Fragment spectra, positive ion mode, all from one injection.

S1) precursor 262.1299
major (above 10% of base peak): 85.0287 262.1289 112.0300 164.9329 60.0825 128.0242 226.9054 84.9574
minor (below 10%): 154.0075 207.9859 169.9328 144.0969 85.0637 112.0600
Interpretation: [M+H]+ of CAR 4:1;O2, C11H19NO6 (rule-based lipid annotation). Eluted at 2.5 min.
Fragment ions: 262.1289 C11H20NO6+ precursor | 85.0287 C4H5O2+

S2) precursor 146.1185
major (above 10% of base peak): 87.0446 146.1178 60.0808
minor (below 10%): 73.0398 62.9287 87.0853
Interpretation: Ion formula C7H16NO2+; adduct and structure open. Estimated probability 1.00. Eluted at 1.4 min.
Fragment ions: 146.1178 C7H16NO2+ precursor | 87.0446 C4H7O2+ (loss of C3H9N) | 60.0808 C3H10N+ (loss of C4H6O2)

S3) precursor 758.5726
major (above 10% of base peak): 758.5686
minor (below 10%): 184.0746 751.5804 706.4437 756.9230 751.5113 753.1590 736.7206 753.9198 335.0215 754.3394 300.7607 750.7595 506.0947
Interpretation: Lipid: PC 34:2 (C42H80NO8P, [M+H]+). Sum composition; the individual chains are not resolved. Eluted at 14.9 min.
Fragment ions: 758.5686 C42H81NO8P+ precursor | 184.0746 C5H15NO4P+

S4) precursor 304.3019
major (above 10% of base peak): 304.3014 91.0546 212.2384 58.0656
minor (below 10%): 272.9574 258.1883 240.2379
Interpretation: Ion formula C21H38N+; adduct and structure open. Likely class: Benzene and substituted derivatives. Estimated probability 1.00. Eluted at 14.4 min.
Fragment ions: 304.3014 C21H38N+ precursor | 212.2384 C14H30N+ (loss of C7H8) | 91.0546 C7H7+ | 58.0656 C3H8N+

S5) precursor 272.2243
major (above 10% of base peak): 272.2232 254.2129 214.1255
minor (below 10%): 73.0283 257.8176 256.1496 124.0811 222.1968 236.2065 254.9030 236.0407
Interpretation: Ion formula C15H30NO3+; adduct and structure open. Estimated probability 0.97. Eluted at 14.7 min.
Fragment ions: 272.2232 C15H30NO3+ precursor | 254.2129 C15H28NO2+ (loss of H2O) | 73.0283 C3H5O2+

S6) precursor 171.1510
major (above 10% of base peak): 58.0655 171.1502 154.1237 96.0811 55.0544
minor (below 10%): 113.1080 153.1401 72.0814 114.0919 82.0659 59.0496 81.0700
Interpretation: Ion C9H19N2O+, likely [M+H]+ of C9H18N2O; structure open. Estimated probability 0.98. Eluted at 2.5 min.
Fragment ions: 171.1502 C9H19N2O+ precursor | 154.1237 C9H16NO+ (loss of NH3) | 153.1401 C9H17N2+ (loss of H2O) | 113.1080 C6H13N2+ (loss of C3H6O) | 96.0811 C6H10N+ (loss of C3H9NO) | 58.0655 C3H8N+ | 55.0544 C4H7+
Ranked candidates for C9H18N2O [M+H]+: CC1(C)CC(=NO)CC(C)(C)N1, p=0.38 | none of these, p=0.62

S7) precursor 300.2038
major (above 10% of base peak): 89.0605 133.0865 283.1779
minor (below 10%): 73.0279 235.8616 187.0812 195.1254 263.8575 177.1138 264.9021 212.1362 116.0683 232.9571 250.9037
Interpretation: [M+NH4]+ of C12H26O7: Hexaethylene glycol, OCCOCCOCCOCCOCCOCCO. Likely class: Organooxygen compounds. Estimated probability 0.90. Eluted at 6.3 min.
Fragment ions: 133.0865 C6H13O3+ | 89.0605 C4H9O2+ | 73.0279 C3H5O2+
Ranked candidates for C12H26O7 [M+NH4]+: Hexaethylene glycol, OCCOCCOCCOCCOCCOCCO, p=0.90 | none of these, p=0.10

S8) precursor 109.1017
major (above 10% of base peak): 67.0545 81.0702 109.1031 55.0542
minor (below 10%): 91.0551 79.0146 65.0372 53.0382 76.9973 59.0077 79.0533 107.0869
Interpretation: Ion formula C8H13+; adduct and structure open. Estimated probability 1.00. Eluted at 9.4 min.
Fragment ions: 81.0702 C6H9+ (loss of C2H4) | 67.0545 C5H7+ (loss of C3H6) | 55.0542 C4H7+ (loss of C4H6) | 53.0382 C4H5+ (loss of C4H8)

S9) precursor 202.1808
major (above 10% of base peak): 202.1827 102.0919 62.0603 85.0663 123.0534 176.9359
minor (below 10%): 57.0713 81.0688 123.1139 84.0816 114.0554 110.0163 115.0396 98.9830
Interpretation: 4-Hydroxy-1-(2-hydroxyethyl)-2,2,6,6-tetramethylpiperidine, C11H23NO2, [M+H]+, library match (level 2). SMILES CC1(C)CC(O)CC(C)(C)N1CCO. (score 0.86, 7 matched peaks). Eluted at 2.4 min.
Fragment ions: 202.1827 C11H24NO2+ precursor | 102.0919 C5H12NO+ | 84.0816 C5H10N+ tetrahydropyridinium (piperidine type) | 62.0603 C2H8NO+

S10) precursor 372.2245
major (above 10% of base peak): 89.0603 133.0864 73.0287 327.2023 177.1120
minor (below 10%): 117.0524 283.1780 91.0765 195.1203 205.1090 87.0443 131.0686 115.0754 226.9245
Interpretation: Ion C15H34NO9+, likely [M+NH4]+ of C15H30O9; structure open. Likely class: Carboxylic acids and derivatives. Estimated probability 0.98. Eluted at 7.8 min.
Fragment ions: 327.2023 C14H31O8+ (loss of CH3NO) | 133.0864 C6H13O3+ | 91.0765 C4H11O2+ | 89.0603 C4H9O2+ | 73.0287 C3H5O2+
Ranked candidates for C15H30O9 [M+NH4]+: O=COCCOCCOCCOCCOCCOCCOCCO (in silico), p=0.22 | O=C(O)CCOCCOCCOCCOCCOCCOCCO, p=0.05 | none of these, p=0.73

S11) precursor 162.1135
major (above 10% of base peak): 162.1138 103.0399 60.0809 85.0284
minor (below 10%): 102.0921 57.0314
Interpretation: Ion formula C7H16NO3+; adduct and structure open. Likely class: Organonitrogen compounds. Estimated probability 1.00. Eluted at 1.3 min.
Fragment ions: 162.1138 C7H16NO3+ precursor | 103.0399 C4H7O3+ (loss of C3H9N) | 102.0921 C5H12NO+ (loss of C2H4O2) | 85.0284 C4H5O2+ (loss of C3H11NO) | 60.0809 C3H10N+

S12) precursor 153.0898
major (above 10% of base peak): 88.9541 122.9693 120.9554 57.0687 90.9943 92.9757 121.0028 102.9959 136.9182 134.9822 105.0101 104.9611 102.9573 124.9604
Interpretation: Not annotated. Eluted at 7.4 min.

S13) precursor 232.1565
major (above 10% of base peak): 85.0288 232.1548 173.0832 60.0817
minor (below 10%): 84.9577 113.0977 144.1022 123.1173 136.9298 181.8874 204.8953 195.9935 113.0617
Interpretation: Ion formula C11H22NO4+; adduct and structure open. Likely class: Fatty Acyls. Estimated probability 1.00. Eluted at 4.1 min.
Fragment ions: 232.1548 C11H22NO4+ precursor | 85.0288 C4H5O2+ | 60.0817 C3H10N+

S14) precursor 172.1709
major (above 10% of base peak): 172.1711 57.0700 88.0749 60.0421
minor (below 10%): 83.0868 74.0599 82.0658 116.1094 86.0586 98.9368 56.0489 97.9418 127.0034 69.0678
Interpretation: Ion C10H22NO+, likely [M+H]+ of C10H21NO; structure open. Estimated probability 0.99. Eluted at 14.4 min.
Fragment ions: 172.1711 C10H22NO+ precursor | 83.0868 C6H11+ (loss of C4H11NO) | 82.0658 C5H8N+ (loss of C5H14O) | 74.0599 C3H8NO+ (loss of C7H14) | 57.0700 C4H9+ | 56.0489 C3H6N+
Ranked candidates for C10H21NO [M+H]+: Decanamide, CCCCCCCCCC(N)=O, p=0.42 | none of these, p=0.58

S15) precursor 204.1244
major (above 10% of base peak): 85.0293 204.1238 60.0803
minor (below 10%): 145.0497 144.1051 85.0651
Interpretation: Ion formula C9H18NO4+; adduct and structure open. Likely class: Carboxylic acids and derivatives. Estimated probability 1.00. Eluted at 1.8 min.
Fragment ions: 204.1238 C9H18NO4+ precursor | 145.0497 C6H9O4+ (loss of C3H9N) | 85.0293 C4H5O2+ | 60.0803 C3H10N+

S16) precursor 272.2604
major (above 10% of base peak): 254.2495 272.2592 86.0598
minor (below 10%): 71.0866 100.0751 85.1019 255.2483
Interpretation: Ion C16H34NO2+, likely [M+H]+ of C16H33NO2; structure open. Estimated probability 0.80. Eluted at 13.8 min.
Fragment ions: 272.2592 C16H34NO2+ precursor | 254.2495 C16H32NO+ (loss of H2O) | 86.0598 C4H8NO+ | 71.0866 C5H11+
Ranked candidates for C16H33NO2 [M+H]+: CCCCCCCCCCCCN1CCOC(O)C1 (in silico), p=0.11 | none of these, p=0.89

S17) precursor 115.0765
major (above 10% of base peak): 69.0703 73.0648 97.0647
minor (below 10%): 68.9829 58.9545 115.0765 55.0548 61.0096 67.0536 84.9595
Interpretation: Ion C6H11O2+, likely [M+H]+ of C6H10O2; structure open. Likely class: Lactones. Estimated probability 0.94. Eluted at 6.1 min.
Fragment ions: 115.0765 C6H11O2+ precursor | 97.0647 C6H9O+ (loss of H2O) | 73.0648 C4H9O+ (loss of C2H2O) | 69.0703 C5H9+ (loss of CH2O2)
Ranked candidates for C6H10O2 [M+H]+: Caprolactone, O=C1CCCCCO1, p=0.38 | 5-Hexanolide, CC1CCCC(=O)O1, p=0.07 | Gamma-Caprolactone, CCC1CCC(=O)O1, p=0.05 | none of these, p=0.50

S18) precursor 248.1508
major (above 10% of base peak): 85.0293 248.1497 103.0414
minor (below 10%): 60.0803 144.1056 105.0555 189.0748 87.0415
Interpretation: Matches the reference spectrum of CAR 4:0;O: C11H21NO5, ion [M+H]+. Compound class: acylcarnitine. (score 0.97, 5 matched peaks). Eluted at 2.3 min.
Fragment ions: 248.1497 C11H22NO5+ precursor | 103.0414 C7H5N+• | 85.0293 C4H5O2+ | 60.0803 C3H10N+

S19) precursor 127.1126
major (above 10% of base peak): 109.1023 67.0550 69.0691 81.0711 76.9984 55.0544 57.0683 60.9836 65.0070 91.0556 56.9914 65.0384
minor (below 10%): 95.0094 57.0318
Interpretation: Ion formula C8H15O+; adduct and structure open. Another ion of the same compound would help confirm this. Estimated probability 0.98. Eluted at 9.5 min.
Fragment ions: 109.1023 C8H13+ (loss of H2O) | 81.0711 C6H9+ (loss of C2H6O) | 67.0550 C5H7+ (loss of C3H8O) | 65.0384 C5H5+ (loss of C3H10O) | 55.0544 C4H7+ (loss of C4H8O)

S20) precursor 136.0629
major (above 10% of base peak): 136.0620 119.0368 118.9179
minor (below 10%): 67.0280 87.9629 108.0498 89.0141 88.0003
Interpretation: Ion formula C5H6N5+; adduct and structure open. Likely class: Imidazopyrimidines. Estimated probability 0.91. Eluted at 3.3 min.
Fragment ions: 136.0620 C5H6N5+ precursor | 119.0368 C5H3N4+ (loss of NH3)

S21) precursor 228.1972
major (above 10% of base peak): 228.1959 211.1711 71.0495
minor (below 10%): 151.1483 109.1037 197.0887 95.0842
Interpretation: Ion formula C13H26NO2+; adduct and structure open. Estimated probability 0.97. Eluted at 14.8 min.
Fragment ions: 228.1959 C13H26NO2+ precursor | 211.1711 C13H23O2+ (loss of NH3) | 151.1483 C11H19+ (loss of C2H7NO2) | 71.0495 C4H7O+

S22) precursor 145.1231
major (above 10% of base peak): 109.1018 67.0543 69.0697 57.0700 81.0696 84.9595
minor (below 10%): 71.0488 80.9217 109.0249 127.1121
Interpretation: Ion C8H17O2+, likely [M+H]+ of C8H16O2; structure open. Estimated probability 0.93. Eluted at 9.5 min.
Fragment ions: 109.1018 C8H13+ (loss of 2 H2O) | 81.0696 C6H9+ (loss of C2H8O2) | 69.0697 C5H9+ (loss of C3H8O2) | 67.0543 C5H7+ (loss of C3H10O2) | 57.0700 C4H9+ (loss of C4H8O2)

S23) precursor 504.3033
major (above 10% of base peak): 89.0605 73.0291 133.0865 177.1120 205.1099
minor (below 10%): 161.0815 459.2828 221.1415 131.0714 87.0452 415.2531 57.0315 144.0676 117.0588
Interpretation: Ion C21H46NO12+, likely [M+NH4]+ of C21H42O12; structure open. Likely class: Carboxylic acids and derivatives. Estimated probability 0.92. Eluted at 9.0 min.
Fragment ions: 459.2828 C20H43O11+ (loss of CH3NO) | 205.1099 C12H15NO2+• | 161.0815 C7H13O4+ | 133.0865 C6H13O3+ | 89.0605 C4H9O2+ | 73.0291 C3H5O2+

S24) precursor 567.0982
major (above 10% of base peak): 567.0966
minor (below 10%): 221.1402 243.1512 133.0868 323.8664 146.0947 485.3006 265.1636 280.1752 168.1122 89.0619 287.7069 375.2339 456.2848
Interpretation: No annotation. Eluted at 13.1 min.

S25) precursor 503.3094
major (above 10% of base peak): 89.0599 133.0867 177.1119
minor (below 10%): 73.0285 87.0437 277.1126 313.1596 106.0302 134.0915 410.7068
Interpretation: undecaethylene glycol, C22H46O12, [M+H]+, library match (level 2). SMILES OCCOCCOCCOCCOCCOCCOCCOCCOCCOCCOCCO. Belongs to Organic oxygen compounds / Organooxygen compounds. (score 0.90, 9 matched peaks). Eluted at 8.7 min.
Fragment ions: 133.0867 C6H13O3+ | 89.0599 C4H9O2+ | 87.0437 C4H7O2+

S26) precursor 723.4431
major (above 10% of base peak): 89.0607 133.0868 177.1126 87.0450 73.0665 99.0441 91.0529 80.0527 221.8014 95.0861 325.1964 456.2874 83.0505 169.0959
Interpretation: [M+H]+ of C32H66O17: HO-PEG16-OH, OCCOCCOCCOCCOCCOCCOCCOCCOCCOCCOCCOCCOCCOCCOCCOCCO. Likely class: Organooxygen compounds. Estimated probability 1.00. Eluted at 12.2 min.
Fragment ions: 325.1964 C25H25+ | 177.1126 C8H17O4+ | 133.0868 C6H13O3+ | 99.0441 C5H7O2+ | 95.0861 C7H11+ | 89.0607 C4H9O2+ | 87.0450 C4H7O2+ | 83.0505 C5H7O+
Ranked candidates for C32H66O17 [M+H]+: HO-PEG16-OH, OCCOCCOCCOCCOCCOCCOCCOCCOCCOCCOCCOCCOCCOCCOCCOCCO, p=1.00 | none of these, p=0.00

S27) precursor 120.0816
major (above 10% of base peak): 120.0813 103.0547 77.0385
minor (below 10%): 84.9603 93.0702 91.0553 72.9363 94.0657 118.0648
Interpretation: Ion formula C8H10N+; adduct and structure open. Estimated probability 1.00. Eluted at 4.2 min.
Fragment ions: 120.0813 C8H10N+ precursor | 103.0547 C8H7+ (loss of NH3) | 94.0657 C6H8N+ (loss of C2H2) | 93.0702 C7H9+ (loss of HCN) | 91.0553 C7H7+ (loss of CH3N) | 77.0385 C6H5+ (loss of C2H5N)

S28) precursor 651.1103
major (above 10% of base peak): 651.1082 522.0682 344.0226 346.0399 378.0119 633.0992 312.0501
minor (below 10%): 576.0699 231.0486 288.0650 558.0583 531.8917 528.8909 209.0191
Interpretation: The ion is best explained as C22H27ClF3N2O15+. Eluted at 2.9 min.
Fragment ions: 651.1082 C22H27ClF3N2O15+ precursor | 633.0992 C22H25ClF3N2O14+ (loss of H2O) | 576.0699 C20H23ClF2O15+• | 231.0486 C7H10F3O5+

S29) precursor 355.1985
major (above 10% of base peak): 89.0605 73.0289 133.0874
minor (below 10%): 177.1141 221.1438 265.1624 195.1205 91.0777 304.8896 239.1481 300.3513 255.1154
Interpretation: Ion C15H31O9+, likely [M+H]+ of C15H30O9; structure open. Likely class: Carboxylic acids and derivatives. Estimated probability 0.97. Eluted at 7.8 min.
Fragment ions: 133.0874 C6H13O3+ | 89.0605 C4H9O2+ | 73.0289 C3H5O2+
Ranked candidates for C15H30O9 [M+H]+: O=COCCOCCOCCOCCOCCOCCOCCO (in silico), p=0.22 | none of these, p=0.78

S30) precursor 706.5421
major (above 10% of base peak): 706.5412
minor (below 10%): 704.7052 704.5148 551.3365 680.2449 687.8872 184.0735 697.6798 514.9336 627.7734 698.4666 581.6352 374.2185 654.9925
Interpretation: Lipid: PC 30:0 (C38H76NO8P, [M+H]+). Eluted at 15.0 min.
Fragment ions: 706.5412 C38H77NO8P+ precursor | 184.0735 C5H15NO4P+

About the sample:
Organism: Mus musculus
Instrument: 6545 Q-TOF LC/MS
Latitude and longitude as deposited: 40.00 N, 83.02 W
Material: bronchoalveolar lavage fluid
Treatment: IL-10 engineered extracellular vesicles
Extract: chloroform-methanol-water (1:3:1)
Health: ARDS (acute respiratory distress syndrome)
Project: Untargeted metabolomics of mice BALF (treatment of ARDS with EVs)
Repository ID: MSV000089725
